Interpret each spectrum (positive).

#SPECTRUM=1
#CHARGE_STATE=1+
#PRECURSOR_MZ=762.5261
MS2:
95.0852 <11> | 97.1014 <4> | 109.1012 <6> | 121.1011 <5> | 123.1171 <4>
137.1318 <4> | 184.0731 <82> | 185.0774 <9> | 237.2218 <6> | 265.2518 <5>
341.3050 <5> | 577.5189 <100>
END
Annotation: phosphatidylserine; PS 34:1; C40H76NO10P; [M+H]+. Only the total of carbons and double bonds is known. tR 27.5 min.
Annotated peaks: 577.5189 = C37H69O4+; 341.3050 = C21H41O3+; 265.2518 = C18H33O+; 237.2218 = C16H29O+; 137.1318 = C10H17+; 123.1171 = C9H15+; 121.1011 = C9H13+; 109.1012 = C8H13+; 97.1014 = C7H13+; 95.0852 = C7H11+

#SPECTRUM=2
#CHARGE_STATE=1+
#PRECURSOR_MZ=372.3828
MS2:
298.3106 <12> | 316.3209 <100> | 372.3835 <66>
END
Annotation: Ion formula C23H50NO2+; adduct and structure open. tR 27.5 min.
Annotated peaks: 372.3835 = C23H50NO2+ precursor; 316.3209 = C19H42NO2+ (C4H8 lost); 298.3106 = C19H40NO+ (C4H10O lost)

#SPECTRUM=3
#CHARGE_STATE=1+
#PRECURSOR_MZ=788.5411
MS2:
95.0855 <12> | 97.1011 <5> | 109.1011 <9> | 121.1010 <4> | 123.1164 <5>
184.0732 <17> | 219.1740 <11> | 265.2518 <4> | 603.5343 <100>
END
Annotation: phosphatidylserine; PS 36:2; C42H78NO10P; [M+H]+. Only the total of carbons and double bonds is known. tR 27.6 min.
Annotated peaks: 603.5343 = C39H71O4+; 265.2518 = C18H33O+; 219.1740 = C15H23O+; 123.1164 = C9H15+; 121.1010 = C9H13+; 109.1011 = C8H13+; 97.1011 = C7H13+; 95.0855 = C7H11+

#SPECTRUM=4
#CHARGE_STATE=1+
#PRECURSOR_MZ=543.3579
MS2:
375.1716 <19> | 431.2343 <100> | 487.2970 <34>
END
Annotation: C33H52O4P+; most likely C33H51O4P as [M+H]+. No structure assigned. tR 27.6 min.
Annotated peaks: 487.2970 = C29H44O4P+ (C4H8 lost); 431.2343 = C25H36O4P+; 375.1716 = C21H28O4P+

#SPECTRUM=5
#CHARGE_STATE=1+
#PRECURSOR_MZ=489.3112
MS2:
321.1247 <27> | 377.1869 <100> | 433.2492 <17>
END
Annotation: C29H46O4P+; most likely C29H45O4P as [M+H]+. No structure assigned. tR 27.9 min.
Annotated peaks: 433.2492 = C25H38O4P+ (C4H8 lost); 377.1869 = C21H30O4P+; 321.1247 = C17H22O4P+
Structure candidates for C29H45O4P [M+H]+, most likely first: bis(2,4-ditert-butylphenyl) methyl phosphate, COP(=O)(Oc1ccc(C(C)(C)C)cc1C(C)(C)C)Oc1ccc(C(C)(C)C)cc1C(C)(C)C (0.20); not listed (0.80)

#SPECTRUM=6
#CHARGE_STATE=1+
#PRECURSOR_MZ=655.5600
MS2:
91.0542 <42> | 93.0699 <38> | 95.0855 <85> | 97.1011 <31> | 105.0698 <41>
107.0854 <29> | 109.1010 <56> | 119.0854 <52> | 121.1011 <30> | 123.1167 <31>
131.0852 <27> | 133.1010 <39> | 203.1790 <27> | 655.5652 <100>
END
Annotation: C43H75O4+; most likely C43H76O5 as [M+H-H2O]+. No structure assigned. tR 27.9 min.
Annotated peaks: 655.5652 = C43H75O4+ precursor; 203.1790 = C15H23+; 133.1010 = C10H13+; 131.0852 = C10H11+; 123.1167 = C9H15+; 121.1011 = C9H13+; 119.0854 = C9H11+; 109.1010 = C8H13+; 107.0854 = C8H11+; 105.0698 = C8H9+; 97.1011 = C7H13+; 95.0855 = C7H11+; 93.0699 = C7H9+; 91.0542 = C7H7+

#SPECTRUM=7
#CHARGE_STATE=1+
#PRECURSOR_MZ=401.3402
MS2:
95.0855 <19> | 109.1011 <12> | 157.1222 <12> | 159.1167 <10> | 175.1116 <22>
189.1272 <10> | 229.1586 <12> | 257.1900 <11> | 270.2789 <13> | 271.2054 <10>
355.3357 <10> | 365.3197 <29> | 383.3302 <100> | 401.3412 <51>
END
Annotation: Ion formula C27H45O2+; adduct and structure open. tR 28.0 min.
Annotated peaks: 401.3412 = C27H45O2+ precursor; 383.3302 = C27H43O+ (H2O lost); 365.3197 = C27H41+ (2 H2O lost); 355.3357 = C26H43+ (CH2O2 lost); 271.2054 = C19H27O+; 257.1900 = C18H25O+; 229.1586 = C16H21O+; 189.1272 = C13H17O+; 175.1116 = C12H15O+; 159.1167 = C12H15+; 157.1222 = C9H17O2+; 109.1011 = C8H13+; 95.0855 = C7H11+

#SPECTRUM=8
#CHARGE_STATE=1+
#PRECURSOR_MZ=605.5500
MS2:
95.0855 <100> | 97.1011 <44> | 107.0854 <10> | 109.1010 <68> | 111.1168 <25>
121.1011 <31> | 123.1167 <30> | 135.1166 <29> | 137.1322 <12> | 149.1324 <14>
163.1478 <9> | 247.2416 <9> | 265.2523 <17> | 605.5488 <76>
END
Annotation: Ion formula C39H73O4+; adduct and structure open. tR 28.1 min.
Annotated peaks: 605.5488 = C39H73O4+ precursor; 265.2523 = C18H33O+; 247.2416 = C18H31+; 163.1478 = C12H19+; 149.1324 = C11H17+; 137.1322 = C10H17+; 135.1166 = C10H15+; 123.1167 = C9H15+; 121.1011 = C9H13+; 111.1168 = C8H15+; 109.1010 = C8H13+; 107.0854 = C8H11+; 97.1011 = C7H13+; 95.0855 = C7H11+

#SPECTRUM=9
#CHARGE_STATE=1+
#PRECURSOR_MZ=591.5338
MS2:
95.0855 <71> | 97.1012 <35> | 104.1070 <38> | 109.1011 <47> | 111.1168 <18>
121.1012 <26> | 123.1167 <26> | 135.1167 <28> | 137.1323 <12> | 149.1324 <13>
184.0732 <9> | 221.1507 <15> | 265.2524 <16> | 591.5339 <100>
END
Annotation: C38H71O4+; most likely C38H72O5 as [M+H-H2O]+. No structure assigned. tR 28.1 min.
Annotated peaks: 591.5339 = C38H71O4+ precursor; 265.2524 = C18H33O+; 184.0732 = C9H12O4+•; 149.1324 = C11H17+; 137.1323 = C10H17+; 135.1167 = C10H15+; 123.1167 = C9H15+; 121.1012 = C9H13+; 111.1168 = C8H15+; 109.1011 = C8H13+; 97.1012 = C7H13+; 95.0855 = C7H11+

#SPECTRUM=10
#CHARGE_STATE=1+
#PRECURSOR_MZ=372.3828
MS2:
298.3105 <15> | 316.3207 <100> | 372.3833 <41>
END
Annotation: Ion formula C23H50NO2+; adduct and structure open. tR 28.6 min.
Annotated peaks: 372.3833 = C23H50NO2+ precursor; 316.3207 = C19H42NO2+ (C4H8 lost); 298.3105 = C19H40NO+ (C4H10O lost)

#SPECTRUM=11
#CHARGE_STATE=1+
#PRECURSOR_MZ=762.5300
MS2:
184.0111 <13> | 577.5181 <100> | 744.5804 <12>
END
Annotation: Level 3: PS 34:1 | C40H76NO10P | [M+H]+. Sum composition; the individual chains are not resolved. tR 28.6 min.
Annotated peaks: 577.5181 = C37H69O4+

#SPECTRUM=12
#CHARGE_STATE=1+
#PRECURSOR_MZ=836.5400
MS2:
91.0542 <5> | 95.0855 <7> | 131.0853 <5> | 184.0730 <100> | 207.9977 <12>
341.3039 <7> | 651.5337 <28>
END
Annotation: Lipid PS 40:6 (C46H78NO10P, [M+H]+); chains and positions are not fixed. tR 28.6 min.
Annotated peaks: 341.3039 = C21H41O3+; 184.0730 = C5H15NO4P+; 131.0853 = C10H11+; 95.0855 = C7H11+; 91.0542 = C7H7+

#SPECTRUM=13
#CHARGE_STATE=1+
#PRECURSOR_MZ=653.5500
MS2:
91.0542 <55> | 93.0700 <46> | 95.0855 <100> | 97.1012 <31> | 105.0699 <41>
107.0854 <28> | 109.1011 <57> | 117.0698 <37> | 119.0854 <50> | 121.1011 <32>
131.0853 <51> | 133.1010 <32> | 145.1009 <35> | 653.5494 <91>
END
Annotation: Ion formula C43H73O4+; adduct and structure open. tR 28.8 min.
Annotated peaks: 653.5494 = C43H73O4+ precursor; 145.1009 = C11H13+; 133.1010 = C10H13+; 131.0853 = C10H11+; 121.1011 = C9H13+; 119.0854 = C9H11+; 117.0698 = C9H9+; 109.1011 = C8H13+; 107.0854 = C8H11+; 105.0699 = C8H9+; 97.1012 = C7H13+; 95.0855 = C7H11+; 93.0700 = C7H9+; 91.0542 = C7H7+

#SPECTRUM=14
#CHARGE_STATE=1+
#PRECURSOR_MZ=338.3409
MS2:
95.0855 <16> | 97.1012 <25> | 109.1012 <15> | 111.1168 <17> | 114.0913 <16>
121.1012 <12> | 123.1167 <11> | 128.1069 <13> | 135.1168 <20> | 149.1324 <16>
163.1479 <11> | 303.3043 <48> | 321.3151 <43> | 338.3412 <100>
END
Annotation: C22H44NO+; most likely C22H43NO as [M+H]+. No structure assigned. Class: Fatty Acyls. tR 28.8 min.
Annotated peaks: 338.3412 = C22H44NO+ precursor; 321.3151 = C22H41O+ (NH3 lost); 303.3043 = C22H39+ (H2O + NH3 lost); 163.1479 = C12H19+; 149.1324 = C11H17+; 135.1168 = C10H15+; 128.1069 = C7H14NO+; 123.1167 = C9H15+; 121.1012 = C9H13+; 114.0913 = C6H12NO+; 111.1168 = C8H15+; 109.1012 = C8H13+; 97.1012 = C7H13+; 95.0855 = C7H11+

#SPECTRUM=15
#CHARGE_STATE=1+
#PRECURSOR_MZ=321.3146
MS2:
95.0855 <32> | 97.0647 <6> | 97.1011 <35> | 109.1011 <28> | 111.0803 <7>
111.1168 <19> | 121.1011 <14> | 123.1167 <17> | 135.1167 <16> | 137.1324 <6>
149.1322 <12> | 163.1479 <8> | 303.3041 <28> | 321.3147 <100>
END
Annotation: Level 3: related to the [M+H-H2O]+ ion of Lactobacillic acid, CCCCCCC1CC1CCCCCCCCCC(=O)O, with +C3H6 (+42.0470 Da). (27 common, 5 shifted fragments) That gives C22H41O+. tR 28.9 min.
Annotated peaks: 321.3147 = C22H41O+ precursor; 303.3041 = C22H39+ (H2O lost); 163.1479 = C12H19+; 149.1322 = C11H17+; 137.1324 = C10H17+; 135.1167 = C10H15+; 123.1167 = C9H15+; 121.1011 = C9H13+; 111.1168 = C8H15+; 111.0803 = C7H11O+; 109.1011 = C8H13+; 97.1011 = C7H13+; 97.0647 = C6H9O+; 95.0855 = C7H11+

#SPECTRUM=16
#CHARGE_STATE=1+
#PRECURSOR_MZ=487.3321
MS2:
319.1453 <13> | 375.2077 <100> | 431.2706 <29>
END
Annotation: C30H48O3P+; most likely C30H47O3P as [M+H]+. No structure assigned. tR 29.1 min.
Annotated peaks: 431.2706 = C26H40O3P+ (C4H8 lost); 375.2077 = C22H32O3P+; 319.1453 = C18H24O3P+
Structure candidates for C30H47O3P [M+H]+, most likely first: CCP(=O)(Oc1ccc(C(C)(C)C)cc1C(C)(C)C)Oc1ccc(C(C)(C)C)cc1C(C)(C)C (in silico) (0.08); bis(2,4-ditert-butyl-6-methylphenyl) hydrogen phosphite, Cc1cc(C(C)(C)C)cc(C(C)(C)C)c1OP(O)Oc1c(C)cc(C(C)(C)C)cc1C(C)(C)C (0.06); bis(2,4-ditert-butylphenyl) ethyl phosphite, CCOP(Oc1ccc(C(C)(C)C)cc1C(C)(C)C)Oc1ccc(C(C)(C)C)cc1C(C)(C)C (0.04); bis(2,6-ditert-butyl-4-methylphenyl) hydrogen phosphite, Cc1cc(C(C)(C)C)c(OP(O)Oc2c(C(C)(C)C)cc(C)cc2C(C)(C)C)c(C(C)(C)C)c1 (0.04); not listed (0.78)

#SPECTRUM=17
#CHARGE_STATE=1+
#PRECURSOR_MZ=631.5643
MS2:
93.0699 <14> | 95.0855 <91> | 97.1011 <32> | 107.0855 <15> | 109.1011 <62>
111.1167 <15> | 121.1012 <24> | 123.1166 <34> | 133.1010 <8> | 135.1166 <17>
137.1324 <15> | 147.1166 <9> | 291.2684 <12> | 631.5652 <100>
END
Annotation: Best ion formula, uncertain: C41H75O4+. tR 29.3 min.
Annotated peaks: 631.5652 = C41H75O4+ precursor; 291.2684 = C20H35O+; 147.1166 = C11H15+; 137.1324 = C10H17+; 135.1166 = C10H15+; 133.1010 = C10H13+; 123.1166 = C9H15+; 121.1012 = C9H13+; 111.1167 = C8H15+; 109.1011 = C8H13+; 107.0855 = C8H11+; 97.1011 = C7H13+; 95.0855 = C7H11+; 93.0699 = C7H9+

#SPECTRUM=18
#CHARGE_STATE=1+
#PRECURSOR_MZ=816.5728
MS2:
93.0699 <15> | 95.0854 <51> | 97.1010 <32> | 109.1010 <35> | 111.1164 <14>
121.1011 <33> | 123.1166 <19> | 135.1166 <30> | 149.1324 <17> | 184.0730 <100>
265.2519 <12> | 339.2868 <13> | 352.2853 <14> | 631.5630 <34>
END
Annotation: Level 3: PS 38:2 | C44H82NO10P | [M+H]+. Only the total of carbons and double bonds is known. tR 29.3 min.
Annotated peaks: 631.5630 = C41H75O4+; 352.2853 = C21H38NO3+; 265.2519 = C18H33O+; 149.1324 = C11H17+; 135.1166 = C10H15+; 123.1166 = C9H15+; 121.1011 = C9H13+; 111.1164 = C8H15+; 109.1010 = C8H13+; 97.1010 = C7H13+; 95.0854 = C7H11+; 93.0699 = C7H9+

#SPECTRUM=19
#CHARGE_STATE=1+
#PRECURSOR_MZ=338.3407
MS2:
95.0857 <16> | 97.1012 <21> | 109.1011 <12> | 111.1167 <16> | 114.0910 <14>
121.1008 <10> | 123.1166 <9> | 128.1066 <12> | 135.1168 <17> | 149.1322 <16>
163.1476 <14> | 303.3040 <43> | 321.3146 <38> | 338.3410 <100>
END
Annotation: C22H44NO+; most likely C22H43NO as [M+H]+. No structure assigned. tR 29.9 min.
Annotated peaks: 338.3410 = C22H44NO+ precursor; 321.3146 = C22H41O+ (NH3 lost); 303.3040 = C22H39+ (H2O + NH3 lost); 163.1476 = C12H19+; 149.1322 = C11H17+; 135.1168 = C10H15+; 128.1066 = C7H14NO+; 123.1166 = C9H15+; 121.1008 = C9H13+; 114.0910 = C6H12NO+; 111.1167 = C8H15+; 109.1011 = C8H13+; 97.1012 = C7H13+; 95.0857 = C7H11+

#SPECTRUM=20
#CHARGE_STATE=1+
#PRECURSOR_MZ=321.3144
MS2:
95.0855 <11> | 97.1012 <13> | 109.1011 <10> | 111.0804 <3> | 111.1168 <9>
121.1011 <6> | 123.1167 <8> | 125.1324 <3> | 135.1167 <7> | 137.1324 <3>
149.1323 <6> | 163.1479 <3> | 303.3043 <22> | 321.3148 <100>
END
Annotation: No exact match. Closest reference: Lactobacillic acid, CCCCCCC1CC1CCCCCCCCCC(=O)O ([M+H-H2O]+ 279.2682), shifted by +42.0470 (+C3H6). 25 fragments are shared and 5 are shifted. That gives C22H41O+. tR 30.2 min.
Annotated peaks: 321.3148 = C22H41O+ precursor; 303.3043 = C22H39+ (H2O lost); 163.1479 = C12H19+; 149.1323 = C11H17+; 137.1324 = C10H17+; 135.1167 = C10H15+; 125.1324 = C9H17+; 123.1167 = C9H15+; 121.1011 = C9H13+; 111.1168 = C8H15+; 111.0804 = C7H11O+; 109.1011 = C8H13+; 97.1012 = C7H13+; 95.0855 = C7H11+

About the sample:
Source: Homo sapiens
MS platform: LTQ Orbitrap Velos
Preparation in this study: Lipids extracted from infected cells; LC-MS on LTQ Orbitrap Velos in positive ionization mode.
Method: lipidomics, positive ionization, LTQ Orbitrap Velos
Material: cells
Treatment: icSARS-CoV infection
Dose: MOI 5
Time: 60 h post-infection
Strain: 2B4
Data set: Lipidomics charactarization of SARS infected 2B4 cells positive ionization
Tags: proteomics
Accession: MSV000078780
